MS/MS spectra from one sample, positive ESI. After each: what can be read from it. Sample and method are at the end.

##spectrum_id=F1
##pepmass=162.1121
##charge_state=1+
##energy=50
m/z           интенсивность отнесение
60.0808       0.48          C3H10N+
103.0391      0.69          C4H7O3+
159.9852      0.44
162.1122      1.00          C7H16NO3+ precursor
$$$$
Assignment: Composition C7H16NO3+; not identified further. It comes off at 9.5 min.

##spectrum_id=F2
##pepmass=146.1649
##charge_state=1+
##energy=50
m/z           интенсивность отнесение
58.0653       0.09          C3H8N+
72.0807       1.00          C4H10N+
75.0919       0.04          C3H11N2+
84.0807       0.07
112.1122      0.21
119.0079      0.03
129.1390      0.09          C7H17N2+
146.1657      0.10          C7H20N3+ precursor
$$$$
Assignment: Level 2: spermidine | C7H19N3 | [M+H]+ | NCCCCNCCCN. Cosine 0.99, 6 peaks. It comes off at 9.5 min.

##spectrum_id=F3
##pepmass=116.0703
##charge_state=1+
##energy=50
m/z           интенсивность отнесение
44.0493       0.04
67.0129       0.04
70.0650       1.00          C4H8N+ pyrrolinium (proline/pyrrolidine immonium)
72.0807       0.15          C4H10N+
73.0837       0.05
98.0963       0.06
116.0706      0.27          C5H10NO2+ precursor
$$$$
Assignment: Best structure, with high confidence: Proline, O=C(O)C1CCCN1 (C5H9NO2, [M+H]+). Class: Carboxylic acids and derivatives. It comes off at 9.5 min.
Candidates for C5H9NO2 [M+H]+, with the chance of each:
- Proline, O=C(O)C1CCCN1, p=95%
- other, p=5%

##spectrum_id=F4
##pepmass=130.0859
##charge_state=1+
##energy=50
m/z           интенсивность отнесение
41.0386       0.21          C3H5+
42.0338       0.13          C2H4N+
57.0698       1.00          C4H9+
74.0963       0.68          C4H12N+
84.0805       0.84          C5H10N+
130.0866      0.38          C6H12NO2+ precursor
$$$$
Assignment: Ion C6H12NO2+, likely [M+H]+ of C6H11NO2; structure open. It comes off at 9.5 min.
Candidates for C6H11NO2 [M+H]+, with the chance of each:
- Pipecolic acid, O=C(O)C1CCCCN1, p=21%
- 2-imino-4-methylpentanoic acid, CC(C)CC(=N)C(=O)O, p=3%
- other, p=76%

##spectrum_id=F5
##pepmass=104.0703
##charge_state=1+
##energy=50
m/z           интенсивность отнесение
45.0335       0.42          C2H5O+
58.0651       0.81          C3H8N+
60.0808       0.47          C3H10N+
87.0440       1.00          C4H7O2+
104.0705      0.50          C4H10NO2+ precursor
$$$$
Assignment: Ion C4H10NO2+, likely [M+H]+ of C4H9NO2; structure open. It comes off at 9.5 min.
Candidates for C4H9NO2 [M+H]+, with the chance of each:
- gamma-Aminobutyric acid, NCCCC(=O)O, p=16%
- other, p=84%

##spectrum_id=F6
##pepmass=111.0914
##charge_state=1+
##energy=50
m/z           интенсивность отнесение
43.0543       0.01          C3H7+
70.0650       0.20          C4H8N+
96.9738       0.01
111.0915      1.00          C6H11N2+ precursor
$$$$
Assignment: Composition C6H11N2+; not identified further. It comes off at 9.5 min.

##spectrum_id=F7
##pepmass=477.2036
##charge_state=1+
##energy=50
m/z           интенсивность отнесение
70.0650       0.06          C4H8N+
88.0757       0.07          C4H10NO+
112.0995      0.03
131.1178      0.16          C6H15N2O+
152.0368      0.06
239.1059      1.00
$$$$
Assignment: Composition C16H37N4O8S2+; not identified further. Class: Diazinanes. It comes off at 9.5 min.

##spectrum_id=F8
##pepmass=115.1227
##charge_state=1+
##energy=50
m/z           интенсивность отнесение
44.0494       0.05          C2H6N+
45.0529       0.03
48.9062       0.03
55.0541       0.26          C4H7+
70.0651       0.09          C4H8N+
72.0807       1.00          C4H10N+
87.0917       0.05          C4H11N2+
98.0965       0.03
115.1230      0.12          C6H15N2+ precursor
$$$$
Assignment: Ion C6H15N2+, likely [M+H]+ of C6H14N2; structure open. It comes off at 9.5 min.
Candidates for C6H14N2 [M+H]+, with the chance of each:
- 2,4,5-trimethylimidazolidine, CC1NC(C)C(C)N1, p=5%
- 2-methyl-1,3-diazepane, CC1NCCCCN1, p=4%
- N'-ethenylbutane-1,4-diamine, C=CNCCCCN, p=4%
- 2-(aziridin-1-yl)-2-methylpropan-1-amine, CC(C)(CN)N1CC1, p=3%
- other, p=84%

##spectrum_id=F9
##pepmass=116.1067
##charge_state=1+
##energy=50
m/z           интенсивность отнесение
70.0650       1.00          C4H8N+
72.0808       0.21          C4H10N+
73.0844       0.09
98.0964       0.10          C6H12N+
116.1073      0.05          C6H14NO+ precursor
$$$$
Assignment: Composition C6H14NO+; not identified further. It comes off at 9.5 min.

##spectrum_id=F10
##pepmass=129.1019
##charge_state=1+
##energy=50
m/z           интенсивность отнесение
83.0606       0.28          C4H7N2+
112.0993      0.45
112.1135      0.10
129.1023      1.00          C6H13N2O+ precursor
$$$$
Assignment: Composition C6H13N2O+; not identified further. It comes off at 9.6 min.
Candidates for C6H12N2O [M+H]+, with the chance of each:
- 1-oxido-4-aza-1-azoniabicyclo[2.2.2]octane, [O-][N+]12CCN(CC1)CC2, p=22%
- 6-hydroxy-1,6-diazabicyclo[3.2.1]octane, ON1CN2CCCC1C2, p=4%
- other, p=74%

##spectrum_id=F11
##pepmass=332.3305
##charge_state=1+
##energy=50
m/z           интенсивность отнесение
58.0650       0.39          C3H8N+
91.0541       1.00          C7H7+
240.2683      0.22          C16H34N+
332.3307      0.83          C23H42N+ precursor
$$$$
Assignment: [M]+ of C23H42N: Benzyl-dimethyl-tetradecylammonium, CCCCCCCCCCCCCC[N+](C)(C)Cc1ccccc1, or an isomer much like it. It comes off at 9.6 min.
Candidates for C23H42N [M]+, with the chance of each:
- Benzyl-dimethyl-tetradecylammonium, CCCCCCCCCCCCCC[N+](C)(C)Cc1ccccc1, p=97%
- other, p=3%

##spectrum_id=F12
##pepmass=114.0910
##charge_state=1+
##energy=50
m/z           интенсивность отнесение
43.0177       0.04          C2H3O+
44.0494       1.00          C2H6N+
45.0470       0.05
72.0806       0.20          C4H10N+
86.0601       0.08          C4H8NO+
86.0716       0.05
114.0913      0.28          C6H12NO+ precursor
$$$$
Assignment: Composition C6H12NO+; not identified further. It comes off at 9.5 min.

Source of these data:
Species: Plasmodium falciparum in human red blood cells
MS platform: Thermo Orbitrap Exploris 240
Time: 12 h
Strain: PfD7-GFP
Treatment: vehicle (DMSO)
Health: infected
Material: red blood cells
This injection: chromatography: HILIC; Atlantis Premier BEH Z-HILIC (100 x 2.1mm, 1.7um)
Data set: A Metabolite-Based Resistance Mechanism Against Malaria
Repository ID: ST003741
